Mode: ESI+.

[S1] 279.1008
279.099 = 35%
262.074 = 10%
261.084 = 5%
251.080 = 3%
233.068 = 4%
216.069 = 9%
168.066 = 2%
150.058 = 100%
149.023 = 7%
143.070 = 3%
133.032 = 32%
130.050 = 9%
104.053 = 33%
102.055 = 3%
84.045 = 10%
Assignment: [M+H]+ of gamma-Glutamylmethionine (C10H18N2O5S); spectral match. CSCCC(N=C(O)CCC(N)C(=O)O)C(=O)O. (Carboxylic acids and derivatives). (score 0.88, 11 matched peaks). RT 53 s.
Fragment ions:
  84.045 C4H6NO+
  102.055 C4H8NO2+ from *CCC(N)C(=O)O
  104.053 C4H10NS+
  130.050 C5H8NO3+
  133.032 C5H9O2S+ from *C(CCSC)C(=O)O
  150.058 C5H12NO2S+
  168.066 C8H10NO3+
  216.069 C9H14NO3S+ loss of CH5NO2
  262.074 C10H16NO5S+ loss of NH3
  279.099 C10H19N2O5S+ (precursor)

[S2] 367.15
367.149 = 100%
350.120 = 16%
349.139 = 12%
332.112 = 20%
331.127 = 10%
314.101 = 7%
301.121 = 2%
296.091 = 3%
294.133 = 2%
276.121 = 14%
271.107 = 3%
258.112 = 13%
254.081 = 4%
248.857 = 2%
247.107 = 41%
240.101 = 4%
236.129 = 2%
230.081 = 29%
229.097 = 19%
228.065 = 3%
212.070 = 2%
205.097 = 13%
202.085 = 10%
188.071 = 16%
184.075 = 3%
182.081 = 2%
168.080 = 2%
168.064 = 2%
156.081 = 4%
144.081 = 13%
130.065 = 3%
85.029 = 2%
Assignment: C17H22N2O7, [M+H]+: Tryptophan 2-C-mannoside or an isomer (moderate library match). NC(Cc1c(C2OC(CO)C(O)C(O)C2O)[nH]c2ccccc12)C(=O)O. Class: Organoheterocyclic compounds / Indoles and derivatives. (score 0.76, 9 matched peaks). RT 128 s.
Fragment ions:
  144.081 C10H10N+
  205.097 C11H13N2O2+
  229.097 C13H13N2O2+
  230.081 C13H12NO3+
  247.107 C13H15N2O3+
  331.127 C17H19N2O5+ loss of 2 H2O
  332.112 C17H18NO6+ loss of H2O + NH3
  349.139 C17H21N2O6+ loss of H2O
  367.149 C17H23N2O7+ (precursor)

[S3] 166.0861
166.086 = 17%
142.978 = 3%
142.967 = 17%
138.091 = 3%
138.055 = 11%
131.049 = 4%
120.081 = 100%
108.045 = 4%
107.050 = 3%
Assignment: Formula only (level 4): ion C9H12NO2+; adduct uncertain. RT 130 s.
Fragment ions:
  120.081 C8H10N+ loss of CH2O2
  138.055 C7H8NO2+ loss of C2H4
  166.086 C9H12NO2+ (precursor)

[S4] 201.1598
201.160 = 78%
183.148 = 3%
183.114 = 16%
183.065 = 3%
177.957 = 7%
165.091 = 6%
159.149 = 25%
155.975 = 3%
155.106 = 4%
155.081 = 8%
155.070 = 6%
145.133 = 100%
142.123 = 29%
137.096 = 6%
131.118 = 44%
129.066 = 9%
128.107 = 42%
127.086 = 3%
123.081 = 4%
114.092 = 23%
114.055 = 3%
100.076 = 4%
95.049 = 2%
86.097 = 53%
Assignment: Level 3: C10H20N2O2 | [M+H]+ | CCC(=O)NCCCCCNC(C)=O or isomer. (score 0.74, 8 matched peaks). RT 145 s.
Fragment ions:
  86.097 C5H12N+
  95.049 C6H7O+
  114.092 C6H12NO+ loss of C4H9NO
  128.107 C7H14NO+ loss of C3H7NO
  131.118 C6H15N2O+ loss of C4H6O
  142.123 C8H16NO+ loss of C2H5NO
  145.133 C7H17N2O+ loss of C3H4O
  159.149 C8H19N2O+ loss of C2H2O
  183.148 C10H19N2O+ loss of H2O
  201.160 C10H21N2O2+ (precursor)

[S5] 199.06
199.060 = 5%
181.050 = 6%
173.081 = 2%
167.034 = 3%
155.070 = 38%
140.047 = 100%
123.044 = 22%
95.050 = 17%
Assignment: Neutral formula C9H10O5 ([M+H]+); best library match Syringic acid, SMILES c1(OC)cc(C(=O)O)cc(OC)c1O. Belongs to Benzene and substituted derivatives. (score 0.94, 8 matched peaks). RT 173 s.
Fragment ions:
  95.050 C6H7O+
  123.044 C7H7O2+ loss of C2H4O3
  140.047 C7H8O3+•
  155.070 C8H11O3+ loss of CO2
  167.034 C8H7O4+ loss of CH4O
  181.050 C9H9O4+ loss of H2O
  199.060 C9H11O5+ (precursor)

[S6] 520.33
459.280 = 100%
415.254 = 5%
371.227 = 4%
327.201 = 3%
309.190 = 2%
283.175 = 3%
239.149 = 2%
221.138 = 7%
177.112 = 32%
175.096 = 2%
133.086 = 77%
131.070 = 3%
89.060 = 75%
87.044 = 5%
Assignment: Best formula C22H46O12 as [M+NH4]+; not identified further. RT 188 s.
Fragment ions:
  87.044 C4H7O2+
  89.060 C4H9O2+
  133.086 C6H13O3+
  177.112 C8H17O4+
  221.138 C10H21O5+
  371.227 C16H35O9+
  415.254 C18H39O10+
  459.280 C20H43O11+ loss of C2H7NO

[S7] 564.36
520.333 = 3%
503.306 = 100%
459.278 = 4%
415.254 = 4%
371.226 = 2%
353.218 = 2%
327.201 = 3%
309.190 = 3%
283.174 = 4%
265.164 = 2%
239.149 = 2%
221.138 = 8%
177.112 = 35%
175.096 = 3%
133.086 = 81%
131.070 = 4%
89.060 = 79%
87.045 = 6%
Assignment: C24H54NO13+ fits the precursor and fragments; [M+NH4]+ of C24H50O13. Structure not assigned. RT 194 s.
Fragment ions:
  87.045 C4H7O2+
  89.060 C4H9O2+
  133.086 C6H13O3+
  177.112 C8H17O4+
  221.138 C10H21O5+
  283.174 C12H27O7+
  459.278 C20H43O11+
  503.306 C22H47O12+ loss of C2H7NO

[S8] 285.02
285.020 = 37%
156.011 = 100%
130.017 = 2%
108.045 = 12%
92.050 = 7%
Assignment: Neutral formula C10H9ClN4O2S ([M+H]+); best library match Sulfachloropyridazine, SMILES Nc1ccc(S(=O)(=O)Nc2ccc(Cl)nn2)cc1. (Benzenoids > Benzene and substituted derivatives). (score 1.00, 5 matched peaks). RT 205 s.
Fragment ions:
  92.050 C6H6N+ from *c1ccc(N)cc1
  108.045 C6H6NO+
  130.017 C4H5ClN3+ from *Nc1ccc(Cl)nn1
  156.011 C6H6NO2S+ from *S(=O)(=O)c1ccc(N)cc1
  285.020 C10H10ClN4O2S+ (precursor)

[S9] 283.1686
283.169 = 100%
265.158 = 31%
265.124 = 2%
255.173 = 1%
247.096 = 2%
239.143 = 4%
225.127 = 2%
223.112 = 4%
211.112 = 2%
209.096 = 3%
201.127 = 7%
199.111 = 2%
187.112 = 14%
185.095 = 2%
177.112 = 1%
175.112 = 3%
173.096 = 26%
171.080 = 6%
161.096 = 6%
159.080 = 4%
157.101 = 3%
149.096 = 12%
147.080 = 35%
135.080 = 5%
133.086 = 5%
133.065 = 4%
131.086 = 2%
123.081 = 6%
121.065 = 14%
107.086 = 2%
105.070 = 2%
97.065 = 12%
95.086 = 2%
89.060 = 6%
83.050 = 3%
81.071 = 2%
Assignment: Formula C19H22O2, ion [M+H]+. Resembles Androsta-1, 4, 6-triene-3, 17-dione (CC12C=CC(=O)C=C1C=CC1C2CCC2(C)C(=O)CCC12) but not peak for peak; possibly an isomer. Belongs to Steroids and steroid derivatives. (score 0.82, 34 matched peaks). RT 259 s.
Fragment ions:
  81.071 C6H9+
  95.086 C7H11+
  97.065 C6H9O+
  105.070 C8H9+
  107.086 C8H11+
  121.065 C8H9O+
  123.081 C8H11O+
  131.086 C10H11+
  135.080 C9H11O+
  147.080 C10H11O+
  149.096 C10H13O+
  157.101 C12H13+
  159.080 C11H11O+
  171.080 C12H11O+
  173.096 C12H13O+
  175.112 C12H15O+
  185.095 C13H13O+ loss of C6H10O
  187.112 C13H15O+ loss of C6H8O
  199.111 C14H15O+ loss of C5H8O
  209.096 C15H13O+ loss of C4H10O
  211.112 C15H15O+ loss of C4H8O
  223.112 C16H15O+ loss of C3H8O
  225.127 C16H17O+ loss of C3H6O
  239.143 C17H19O+ loss of C2H4O
  265.158 C19H21O+ loss of H2O
  283.169 C19H23O2+ (precursor)

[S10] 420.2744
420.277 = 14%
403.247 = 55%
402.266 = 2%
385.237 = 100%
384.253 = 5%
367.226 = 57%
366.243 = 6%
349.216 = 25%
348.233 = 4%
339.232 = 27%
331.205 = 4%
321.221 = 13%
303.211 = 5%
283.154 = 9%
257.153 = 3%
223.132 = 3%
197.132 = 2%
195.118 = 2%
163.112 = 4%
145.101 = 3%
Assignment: [M+NH4]+, C24H34O5, O=C1CC2C(C(=O)CC3CC(=O)CCC32C)C2CCC(C(C)CCC(=O)O)C12C, Dehydrocholic acid [level 2]. Compound class: Lipids and lipid-like molecules > Steroids and steroid derivatives. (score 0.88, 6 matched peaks). RT 290 s.
Fragment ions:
  321.221 C23H29O+ loss of CH9NO4
  339.232 C23H31O2+ loss of CH7NO3
  349.216 C24H29O2+ loss of H9NO3
  367.226 C24H31O3+ loss of 2 H2O + NH3
  385.237 C24H33O4+ loss of H2O + NH3
  403.247 C24H35O5+ loss of NH3
  420.277 C24H38NO5+ (precursor)

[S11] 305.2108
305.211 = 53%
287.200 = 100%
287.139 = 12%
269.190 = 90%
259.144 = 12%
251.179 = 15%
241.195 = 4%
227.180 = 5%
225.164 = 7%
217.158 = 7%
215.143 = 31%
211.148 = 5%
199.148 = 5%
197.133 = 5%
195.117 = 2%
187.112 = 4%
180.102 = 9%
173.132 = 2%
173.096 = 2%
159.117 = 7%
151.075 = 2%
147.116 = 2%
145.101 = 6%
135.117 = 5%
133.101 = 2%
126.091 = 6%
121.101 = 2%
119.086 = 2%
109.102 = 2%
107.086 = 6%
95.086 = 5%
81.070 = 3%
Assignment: Level 3: C19H28O3 | [M+H]+ | 14 alpha-hydroxytestosterone or isomer | CC12CCC(=O)C=C1CCC1C2CCC2(C)C(O)CCC12O. Belongs to Lipids and lipid-like molecules / Steroids and steroid derivatives. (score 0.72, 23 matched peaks). RT 295 s.
Fragment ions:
  81.070 C6H9+
  95.086 C7H11+
  107.086 C8H11+
  109.102 C8H13+
  119.086 C9H11+
  133.101 C10H13+
  145.101 C11H13+
  147.116 C11H15+
  159.117 C12H15+
  173.096 C12H13O+
  173.132 C13H17+
  211.148 C16H19+ loss of C3H10O3
  215.143 C15H19O+ loss of C4H10O2
  227.180 C17H23+ loss of C2H6O3
  251.179 C19H23+ loss of 3 H2O
  269.190 C19H25O+ loss of 2 H2O
  287.200 C19H27O2+ loss of H2O
  305.211 C19H29O3+ (precursor)

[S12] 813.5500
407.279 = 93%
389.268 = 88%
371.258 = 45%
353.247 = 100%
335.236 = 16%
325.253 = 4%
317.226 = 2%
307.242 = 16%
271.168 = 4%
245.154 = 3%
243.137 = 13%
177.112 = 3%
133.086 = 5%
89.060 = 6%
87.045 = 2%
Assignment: Tentative: 3-alpha-7-beta-12-keto (C24H38O5, [2M+H]+), C1C(O)C2C(CC(=O)C3(C)C(C(C)CCC(=O)O)CCC23)C2(C)CCC(O)CC12, or a close isomer. (Lipids and lipid-like molecules > Steroids and steroid derivatives). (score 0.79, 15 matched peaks). RT 298 s.
Fragment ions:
  243.137 C16H19O2+
  245.154 C16H21O2+
  271.168 C18H23O2+
  307.242 C23H31+
  317.226 C24H29+
  325.253 C23H33O+
  335.236 C24H31O+
  353.247 C24H33O2+
  371.258 C24H35O3+
  389.268 C24H37O4+
  407.279 C24H39O5+

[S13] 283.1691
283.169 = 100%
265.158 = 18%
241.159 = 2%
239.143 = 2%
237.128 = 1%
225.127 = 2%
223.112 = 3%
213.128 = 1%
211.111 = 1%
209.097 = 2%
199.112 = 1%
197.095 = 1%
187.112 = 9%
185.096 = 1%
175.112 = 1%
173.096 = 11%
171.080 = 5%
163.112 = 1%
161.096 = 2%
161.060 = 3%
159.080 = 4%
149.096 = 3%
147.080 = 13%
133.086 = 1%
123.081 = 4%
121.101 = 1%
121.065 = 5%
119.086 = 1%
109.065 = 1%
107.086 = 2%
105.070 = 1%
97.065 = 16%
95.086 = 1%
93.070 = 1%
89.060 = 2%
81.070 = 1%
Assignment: Level 2: Androsta-1, 4, 6-triene-3, 17-dione | C19H22O2 | [M+H]+ | CC12C=CC(=O)C=C1C=CC1C2CCC2(C)C(=O)CCC12. Compound class: Lipids and lipid-like molecules / Steroids and steroid derivatives. RT 307 s.
Fragment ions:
  81.070 C6H9+
  93.070 C7H9+
  95.086 C7H11+
  97.065 C6H9O+
  105.070 C8H9+
  107.086 C8H11+
  109.065 C7H9O+
  119.086 C9H11+
  121.065 C8H9O+
  123.081 C8H11O+
  147.080 C10H11O+
  149.096 C10H13O+
  159.080 C11H11O+
  161.060 C10H9O2+
  163.112 C11H15O+
  171.080 C12H11O+
  173.096 C12H13O+
  175.112 C12H15O+
  185.096 C13H13O+ loss of C6H10O
  187.112 C13H15O+ loss of C6H8O
  197.095 C14H13O+ loss of C5H10O
  199.112 C14H15O+ loss of C5H8O
  209.097 C15H13O+ loss of C4H10O
  211.111 C15H15O+ loss of C4H8O
  213.128 C15H17O+ loss of C4H6O
  223.112 C16H15O+ loss of C3H8O
  225.127 C16H17O+ loss of C3H6O
  237.128 C17H17O+ loss of C2H6O
  239.143 C17H19O+ loss of C2H4O
  241.159 C17H21O+ loss of C2H2O
  265.158 C19H21O+ loss of H2O
  283.169 C19H23O2+ (precursor)

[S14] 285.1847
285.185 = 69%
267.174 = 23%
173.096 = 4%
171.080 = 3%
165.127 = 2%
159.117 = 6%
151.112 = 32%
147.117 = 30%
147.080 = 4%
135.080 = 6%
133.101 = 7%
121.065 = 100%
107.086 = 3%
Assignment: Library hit: Androsta-1,4-Dien-3,17-Dione; C19H24O2; [M+H]+; CC12C=CC(=O)C=C1CCC1C2CCC2(C)C(=O)CCC12. Class: Lipids and lipid-like molecules / Steroids and steroid derivatives. RT 311 s.
Fragment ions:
  107.086 C8H11+
  121.065 C8H9O+
  133.101 C10H13+
  135.080 C9H11O+
  147.080 C10H11O+
  147.117 C11H15+
  151.112 C10H15O+
  159.117 C12H15+
  165.127 C11H17O+
  171.080 C12H11O+
  173.096 C12H13O+
  267.174 C19H23O+ loss of H2O
  285.185 C19H25O2+ (precursor)

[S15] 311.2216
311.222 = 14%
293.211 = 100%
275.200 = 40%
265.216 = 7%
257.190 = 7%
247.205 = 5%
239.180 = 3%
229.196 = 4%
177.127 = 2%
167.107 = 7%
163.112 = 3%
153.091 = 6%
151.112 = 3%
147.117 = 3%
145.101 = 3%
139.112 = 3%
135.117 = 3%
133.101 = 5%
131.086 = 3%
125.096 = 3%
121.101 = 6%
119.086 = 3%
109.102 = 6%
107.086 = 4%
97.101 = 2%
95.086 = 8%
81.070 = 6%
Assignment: Level 3: C18H30O4 | [M+H]+ | FA 18:3;O2 or isomer. Class: fatty acid. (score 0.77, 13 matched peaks). RT 331 s.
Fragment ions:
  81.070 C6H9+
  95.086 C7H11+
  97.101 C7H13+
  107.086 C8H11+
  109.102 C8H13+
  125.096 C8H13O+
  131.086 C10H11+
  133.101 C10H13+
  135.117 C10H15+
  147.117 C11H15+
  151.112 C10H15O+
  177.127 C12H17O+
  247.205 C17H27O+ loss of CH2O2 + H2O
  257.190 C18H25O+ loss of 3 H2O
  265.216 C17H29O2+ loss of CH2O2
  275.200 C18H27O2+ loss of 2 H2O
  293.211 C18H29O3+ loss of H2O
  311.222 C18H31O4+ (precursor)

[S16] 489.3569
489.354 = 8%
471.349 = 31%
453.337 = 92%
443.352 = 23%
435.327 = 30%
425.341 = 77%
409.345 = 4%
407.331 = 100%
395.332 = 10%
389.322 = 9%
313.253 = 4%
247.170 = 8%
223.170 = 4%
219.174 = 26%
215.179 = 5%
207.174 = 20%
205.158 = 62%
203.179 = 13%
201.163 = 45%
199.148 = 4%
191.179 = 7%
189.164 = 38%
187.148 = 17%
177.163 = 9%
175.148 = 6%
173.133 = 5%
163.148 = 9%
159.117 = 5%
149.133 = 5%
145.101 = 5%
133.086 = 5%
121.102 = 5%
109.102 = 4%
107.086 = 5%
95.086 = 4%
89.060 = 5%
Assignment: Formula C30H48O5, ion [M+H]+. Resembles uncaric acid (CC1CCC2(C(=O)O)CCC3(C)C(=CCC4C5(C)CCC(O)C(C)(C)C5C(O)CC43C)C2C1(C)O) but not peak for peak; possibly an isomer. The spectrum does not separate it from euscaphic acid (CC1CCC2(C(=O)O)CCC3(C)C(=CCC4C5(C)CC(O)C(O)C(C)(C)C5CCC43C)C2C1(C)O). Belongs to Lipids and lipid-like molecules > Prenol lipids. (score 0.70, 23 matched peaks). RT 332 s.
Fragment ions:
  95.086 C7H11+
  107.086 C8H11+
  145.101 C11H13+
  159.117 C12H15+
  163.148 C12H19+
  177.163 C13H21+
  187.148 C14H19+
  189.164 C14H21+
  191.179 C14H23+
  201.163 C15H21+
  203.179 C15H23+
  205.158 C14H21O+
  207.174 C14H23O+
  219.174 C15H23O+
  223.170 C14H23O2+
  389.322 C29H41+
  407.331 C29H43O+ loss of CH6O4
  425.341 C29H45O2+ loss of CH2O2 + H2O
  453.337 C30H45O3+ loss of 2 H2O
  471.349 C30H47O4+ loss of H2O
  489.354 C30H49O5+ (precursor)

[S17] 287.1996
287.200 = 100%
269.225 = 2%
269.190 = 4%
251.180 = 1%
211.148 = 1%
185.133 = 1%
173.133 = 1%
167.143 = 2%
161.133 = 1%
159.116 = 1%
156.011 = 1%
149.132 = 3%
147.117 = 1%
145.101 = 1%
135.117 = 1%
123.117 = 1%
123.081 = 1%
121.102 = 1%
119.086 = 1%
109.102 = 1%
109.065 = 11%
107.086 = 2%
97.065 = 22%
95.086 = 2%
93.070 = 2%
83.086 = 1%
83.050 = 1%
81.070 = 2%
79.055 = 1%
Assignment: C19H26O2, [M+H]+: 4-Androstene-3,17-dione or an isomer (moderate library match). CC12CCC(=O)C=C1CCC1C3CCC(=O)C3(C)CCC12. Compound class: Steroids and steroid derivatives. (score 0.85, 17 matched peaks). RT 332 s.
Fragment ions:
  79.055 C6H7+
  81.070 C6H9+
  83.050 C5H7O+
  93.070 C7H9+
  95.086 C7H11+
  97.065 C6H9O+
  107.086 C8H11+
  109.065 C7H9O+
  119.086 C9H11+
  121.102 C9H13+
  123.081 C8H11O+
  145.101 C11H13+
  147.117 C11H15+
  159.116 C12H15+
  173.133 C13H17+
  185.133 C14H17+
  211.148 C16H19+ loss of C3H8O2
  251.180 C19H23+ loss of 2 H2O
  269.190 C19H25O+ loss of H2O
  287.200 C19H27O2+ (precursor)

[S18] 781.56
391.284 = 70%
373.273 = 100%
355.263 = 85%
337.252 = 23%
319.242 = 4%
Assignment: Formula C24H38O4, ion [2M+H]+. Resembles 12-Ketolithocholic acid (CC(CCC(=O)O)C1CCC2C3CCC4CC(O)CCC4(C)C3CC(=O)C12C) but not peak for peak; possibly an isomer. (Lipids and lipid-like molecules / Steroids and steroid derivatives). RT 342 s.
Fragment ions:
  319.242 C24H31+
  337.252 C24H33O+
  355.263 C24H35O2+
  373.273 C24H37O3+
  391.284 C24H39O4+

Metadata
Source: Homo sapiens
Mass spectrometer: Q Exactive
Material: feces
Method: Q Exactive
Study: AMG SeedGrant
Keywords: fecal, American gut, uk gut
